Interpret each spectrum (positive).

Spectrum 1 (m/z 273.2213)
81.0704 2 C6H9+ (loss of C13H20O)
93.0705 2 C7H9+ (loss of C12H20O)
95.0860 9 C7H11+ (loss of C12H18O)
107.0858 3 C8H11+ (loss of C11H18O)
109.1013 5 C8H13+ (loss of C11H16O)
121.0651 12 C8H9O+ (loss of C11H20)
135.1169 2 C10H15+ (loss of C9H14O)
147.1167 2 C11H15+ (loss of C8H14O)
149.0963 2 C10H13O+ (loss of C9H16)
149.1325 2 C11H17+ (loss of C8H12O)
163.1117 14 C11H15O+ (loss of C8H14)
165.1276 2 C11H17O+ (loss of C8H12)
177.1630 2
199.1484 3 C15H19+ (loss of C4H10O)
217.1580 9
255.1729 2
255.2112 5 C19H27+ (loss of H2O)
273.2210 100 precursor
ID: Ion formula C19H29O+; adduct and structure open. Confidence 1.00. Elutes at 3.0 min.

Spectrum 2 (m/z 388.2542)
89.0604 100 C4H9O2+
91.0552 6 C7H7+
133.0860 58 C6H13O3+
158.1997 4
163.1705 5
177.1122 17 C8H17O4+
194.9353 5
347.7916 5
ID: [M+NH4]+ of C16H34O9: Octaethylene glycol, OCCOCCOCCOCCOCCOCCOCCOCCO. Confidence 0.90. Elutes at 3.1 min.
Candidates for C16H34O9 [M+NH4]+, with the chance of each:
  Octaethylene glycol, OCCOCCOCCOCCOCCOCCOCCOCCO: 90%
  something else: 10%

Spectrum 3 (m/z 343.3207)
81.0705 56 C6H9+
83.0862 73 C6H11+
85.1018 47 C6H13+
95.0860 55 C7H11+
97.0653 30 C6H9O+
97.1018 59 C7H13+
105.0344 35
107.0861 34 C8H11+
109.1017 45 C8H13+
121.1015 59 C9H13+
135.1169 55 C10H15+
149.1326 53 C11H17+ (loss of C10H26O3)
163.0750 40
163.1481 38 C12H19+ (loss of C9H24O3)
177.1639 31 C13H21+ (loss of C8H22O3)
191.1798 34
247.2421 100 C18H31+ (loss of C3H12O3)
265.2528 56 C18H33O+ (loss of C3H10O2)
ID: C21H43O3+; most likely C21H42O3 as [M+H]+. No structure assigned. Confidence 0.99. Elutes at 3.5 min.

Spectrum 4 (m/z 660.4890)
83.0861 6 C6H11+
85.1018 30 C6H13+
87.0447 10 C4H7O2+
89.0603 100 C4H9O2+
116.1485 5
133.0862 52 C6H13O3+
192.8311 6
262.9230 10
328.2128 6 C17H30NO5+
631.5899 6
ID: C32H70NO12+; most likely C32H66O12 as [M+NH4]+. No structure assigned. Class: Organooxygen compounds. Confidence 0.93. Elutes at 4.0 min.
Candidates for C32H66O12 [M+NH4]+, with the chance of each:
  CCCCCCCCCCOCCOCCOCCOCCOCCOCCOCCOCCOCCOCCOCCO: 47%
  something else: 53%

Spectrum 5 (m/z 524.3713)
86.0970 10 C5H12N+
102.0555 41 C4H8NO2+
103.0591 5
104.1073 51 C5H14NO+
184.0732 100 C5H15NO4P+
262.9220 4
489.2549 3
506.3625 9 C26H53NO6P+ (loss of H2O)
524.3702 11 precursor
ID: Lipid: LPC 18:0 (C26H54NO7P, [M+H]+). Elutes at 4.0 min.

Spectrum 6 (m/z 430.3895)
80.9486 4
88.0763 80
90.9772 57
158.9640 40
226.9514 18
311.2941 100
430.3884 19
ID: No annotation. Elutes at 4.1 min.

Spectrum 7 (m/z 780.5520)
86.0970 11 C5H12N+
146.9816 11
184.0734 100 C5H15NO4P+
298.9160 5
578.4221 6 C30H61NO7P+
597.4785 8
690.5451 5
ID: C44H79NO8P+; most likely C44H78NO8P as [M+H]+. No structure assigned. Confidence 0.97. Elutes at 4.5 min.

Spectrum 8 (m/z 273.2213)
81.0704 1 C6H9+ (loss of C13H20O)
83.0863 1 C6H11+ (loss of C13H18O)
95.0858 1 C7H11+ (loss of C12H18O)
97.0653 10 C6H9O+ (loss of C13H20)
107.0860 1 C8H11+ (loss of C11H18O)
109.1014 1 C8H13+ (loss of C11H16O)
111.0807 10 C7H11O+ (loss of C12H18)
147.1165 1 C11H15+ (loss of C8H14O)
149.0960 4 C10H13O+ (loss of C9H16)
158.9218 1
163.1115 2 C11H15O+ (loss of C8H14)
177.1637 6 C13H21+ (loss of C6H8O)
189.1637 2 C14H21+ (loss of C5H8O)
199.1474 1
201.1639 8 C15H21+ (loss of C4H8O)
255.1738 2
255.2108 5 C19H27+ (loss of H2O)
273.2209 100 precursor
ID: Ion formula C19H29O+; adduct and structure open. Confidence 1.00. Elutes at 4.5 min.
Candidates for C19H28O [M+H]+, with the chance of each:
  CC1CC(=O)C=C2CCC3C(CCC4(C)CCCC34)C21: 7%
  CC1CCC2C1CCC1C2CC=C2CC(=O)CCC21C: 7%
  CC12CCCC1C1CC=C3C(=O)CCCC3(C)C1CC2: 7%
  CC1CCC2C3CC4=CC(=O)CCC4(C)C3CCC12C (in silico): 3%
  something else: 76%

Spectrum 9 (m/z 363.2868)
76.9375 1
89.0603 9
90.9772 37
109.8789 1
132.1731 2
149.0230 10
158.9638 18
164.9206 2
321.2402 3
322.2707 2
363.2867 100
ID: Unknown. Elutes at 4.6 min.

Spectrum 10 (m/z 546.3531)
86.0968 9 C5H12N+
89.0603 19
90.9774 6
91.0549 6
92.1056 6
104.1075 100 C5H14NO+
107.0494 7
121.0651 5 C8H9O+
133.0649 11
133.0859 10
146.9819 24 C2H5NaO4P+
176.8312 4
180.2276 4
216.9220 5
291.2325 6 C19H31O2+
341.3044 27
487.2800 94 C23H45NaO7P+ (loss of C3H9N)
ID: C26H54NO7P, seen as [M+Na]+: LPC 18:0. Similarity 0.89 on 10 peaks. Elutes at 4.9 min.

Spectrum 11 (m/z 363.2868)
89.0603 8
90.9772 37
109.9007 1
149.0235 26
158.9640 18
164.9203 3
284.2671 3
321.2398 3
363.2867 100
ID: Unassigned. Elutes at 4.9 min.

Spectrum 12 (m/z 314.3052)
81.0707 19 C6H9+
83.0862 8 C6H11+
85.1018 24 C6H13+
92.1059 5
95.0859 25 C7H11+
97.1020 10 C7H13+
102.8871 4
109.1017 18 C8H13+
111.1172 5 C8H15+
123.1169 8 C9H15+ (loss of C10H25NO2)
126.9590 4
163.0976 6
191.8267 5
233.2678 4
296.2950 33 C19H38NO+ (loss of H2O)
297.2785 100
314.3083 40 precursor
ID: [M+H]+ of Heptadecanoyl Ethanolamide (C19H39NO2); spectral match. CCCCCCCCCCCCCCCCC(=O)NCCO Chain isomers are possible. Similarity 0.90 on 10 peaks. Elutes at 5.0 min.

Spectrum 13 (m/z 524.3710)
86.0969 12 C5H12N+
104.1074 64 C5H14NO+
125.0002 6 C2H6O4P+
184.0733 100 C5H15NO4P+
262.9232 5
506.3629 7 C26H53NO6P+ (loss of H2O)
524.3743 10 precursor
ID: Lipid: LPC 18:0 (C26H54NO7P, [M+H]+). Elutes at 5.2 min.

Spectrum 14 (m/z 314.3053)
81.0706 9 C6H9+
83.0864 18 C6H11+
85.1017 18 C6H13+
88.0416 5
89.0599 5
95.0862 19 C7H11+
97.1016 7 C7H13+
109.1013 10 C8H13+
123.1173 7 C9H15+ (loss of C10H25NO2)
149.8218 5
186.9123 6
224.8228 5
241.0075 5
253.2528 7 C17H33O+ (loss of C2H7NO)
296.2952 32 C19H38NO+ (loss of H2O)
296.3249 5
297.2786 100
314.3062 33 precursor
ID: Putatively Heptadecanoyl Ethanolamide (C19H39NO2, [M+H]+): N(CCO)C(=O)CCCCCCCCCCCCCCCC Lipid shorthand: NAE 17:0. Branching and double-bond position are not determined by this spectrum. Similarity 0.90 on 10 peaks. Elutes at 5.6 min.

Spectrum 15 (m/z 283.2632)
81.0706 81 C6H9+
83.0862 100 C6H11+
85.1019 58 C6H13+ (loss of C12H22O2)
93.0705 42 C7H9+ (loss of C11H26O2)
95.0861 82 C7H11+ (loss of C11H24O2)
97.0653 41 C6H9O+ (loss of C12H26O)
97.1017 92 C7H13+ (loss of C11H22O2)
107.0859 52 C8H11+ (loss of C10H24O2)
109.1015 52 C8H13+ (loss of C10H22O2)
111.1171 36 C8H15+ (loss of C10H20O2)
121.1014 70 C9H13+ (loss of C9H22O2)
125.0963 31 C8H13O+ (loss of C10H22O)
135.1168 77 C10H15+ (loss of C8H20O2)
139.1118 36 C9H15O+ (loss of C9H20O)
149.1325 68 C11H17+ (loss of C7H18O2)
163.1480 49
247.2419 64
283.2628 88 precursor
ID: Tentative: FA 18:1 (C18H34O2, [M+H]+). Double-bond position and branching are not determined. Elutes at 6.3 min.

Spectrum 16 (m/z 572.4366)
83.0863 4
85.1020 35 C6H13+
89.0603 100 C4H9O2+
117.0912 4
133.0859 60 C6H13O3+
177.1124 18 C8H17O4+
ID: C28H62NO10+; most likely C28H58O10 as [M+NH4]+. No structure assigned. Confidence 0.96. Elutes at 7.2 min.
Candidates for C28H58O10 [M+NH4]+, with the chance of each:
  CCCCCCCCCCOCCOCCOCCOCCOCCOCCOCCOCCOCCO: 29%
  CC(C)CCCCCCCOCCOCCOCCOCCOCCOCCOCCOCCOCCO: 5%
  something else: 66%

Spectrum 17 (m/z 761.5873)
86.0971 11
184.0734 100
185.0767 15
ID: No confident match or formula. Elutes at 7.2 min.

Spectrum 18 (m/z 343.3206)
81.0707 46 C6H9+
83.0862 64 C6H11+
85.1019 51 C6H13+
93.0703 27 C7H9+
95.0862 50 C7H11+
97.1018 59 C7H13+
109.1016 33 C8H13+
111.0808 31 C7H11O+
121.1015 53 C9H13+
125.0963 35 C8H13O+
135.1168 59 C10H15+
139.1119 29 C9H15O+
149.1325 63 C11H17+ (loss of C10H26O3)
153.1271 27 C10H17O+ (loss of C11H26O2)
163.1482 36 C12H19+ (loss of C9H24O3)
177.1640 33 C13H21+ (loss of C8H22O3)
247.2422 100 C18H31+ (loss of C3H12O3)
265.2521 71
ID: C21H43O3+; most likely C21H42O3 as [M+H]+. No structure assigned. Confidence 0.99. Elutes at 7.2 min.

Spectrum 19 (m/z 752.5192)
86.0972 29 C5H12N+
101.1076 6
125.0871 6
142.0023 5
146.9819 100 C2H5NaO4P+
351.0836 8
501.9662 6
547.4712 28 C33H64NaO4+
552.0330 6
557.4245 6
569.4552 69
693.4426 7
ID: C40H76NNaO8P+; most likely C40H76NO8P as [M+Na]+. No structure assigned. Class: Glycerophospholipids. Confidence 0.95. Elutes at 7.2 min.

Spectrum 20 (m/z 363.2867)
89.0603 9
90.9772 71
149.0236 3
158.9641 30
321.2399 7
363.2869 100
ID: No annotation. Elutes at 7.6 min.

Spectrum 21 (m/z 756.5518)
86.0971 9 C5H12N+
125.0002 5 C2H6O4P+
146.9813 3
184.0733 100 C5H15NO4P+
365.3015 9
366.3054 6
413.2664 14
414.2690 15
ID: C42H79NO8P+; most likely C42H78NO8P as [M+H]+. No structure assigned. Class: Glycerophospholipids. Confidence 0.91. Elutes at 7.8 min.

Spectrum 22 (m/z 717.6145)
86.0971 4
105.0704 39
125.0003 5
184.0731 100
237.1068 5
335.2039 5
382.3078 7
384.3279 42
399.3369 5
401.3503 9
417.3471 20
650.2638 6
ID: Unassigned. Elutes at 8.0 min.

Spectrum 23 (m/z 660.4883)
82.8717 5
85.1019 40 C6H13+
89.0602 100 C4H9O2+
99.0409 6
133.0860 48 C6H13O3+
177.1121 9 C8H17O4+
184.9263 6
262.9213 9
320.8808 7
354.2158 7
514.6992 7
ID: C32H70NO12+; most likely C32H66O12 as [M+NH4]+. No structure assigned. Confidence 0.93. Elutes at 8.3 min.
Candidates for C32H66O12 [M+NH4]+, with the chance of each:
  CCCCCCCCCCOCCOCCOCCOCCOCCOCCOCCOCCOCCOCCOCCO: 47%
  something else: 53%

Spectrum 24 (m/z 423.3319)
80.9483 25
82.9457 15
89.0603 100 C4H9O2+
90.0701 6
90.9771 14
92.1047 12
101.9095 6
133.0861 49 C6H13O3+
158.9638 9
218.9181 8
230.8059 6
320.8452 7
ID: Ion formula C22H47O7+; adduct and structure open. This ion alone may not settle the call. Confidence 0.91. Elutes at 8.3 min.

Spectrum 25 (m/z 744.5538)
86.0969 12 C5H12N+
180.0780 3
184.0734 100 C5H15NO4P+
198.0892 24 C6H17NO4P+
200.9521 6
207.0493 3
267.3295 3
338.9485 3
448.0391 4
ID: Ion formula C41H79NO8P+; adduct and structure open. Confidence 0.97. Elutes at 8.5 min.

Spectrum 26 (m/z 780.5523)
86.0972 15 C5H12N+
125.0001 5
146.9818 29 C2H5NaO4P+
184.0734 100
575.4973 9
597.4827 21
ID: Ion formula C42H80NNaO8P+; adduct and structure open. Class: Glycerophospholipids. Confidence 0.99. Elutes at 9.1 min.

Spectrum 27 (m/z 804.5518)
86.0970 7 C5H12N+
90.9392 6
92.1042 5
146.9815 11
184.0734 100 C5H15NO4P+
239.2434 5
333.1861 6 C23H25O2+
621.4897 22
ID: [M+H]+ of PC 38:7, C46H78NO8P. Confidence 0.91. Elutes at 9.4 min.

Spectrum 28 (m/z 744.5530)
86.0970 19 C5H12N+
92.1044 4
124.9995 3
139.0156 9 C3H8O4P+
184.0733 100 C5H15NO4P+
198.0889 66 C6H17NO4P+
200.9519 6
397.0374 4
ID: Ion formula C41H79NO8P+; adduct and structure open. Confidence 0.97. Elutes at 9.7 min.

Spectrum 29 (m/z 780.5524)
86.0972 18 C5H12N+
92.1048 3
146.9819 40 C2H5NaO4P+
184.0734 100
575.5021 11 C35H68NaO4+
597.4836 27
721.4744 8
ID: Ion formula C42H80NNaO8P+; adduct and structure open. Confidence 0.99. Elutes at 9.7 min.

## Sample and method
Organism or sample type: Homo sapiens
MS platform: Exactive (Thermo Scientific)
Extract: chloroform/methanol
Material: hepatoma cells
Strain: HepG2
Treatment: palmitate
Study: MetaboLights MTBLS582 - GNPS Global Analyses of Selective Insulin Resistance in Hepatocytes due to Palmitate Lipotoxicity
Keywords: Homo sapiens
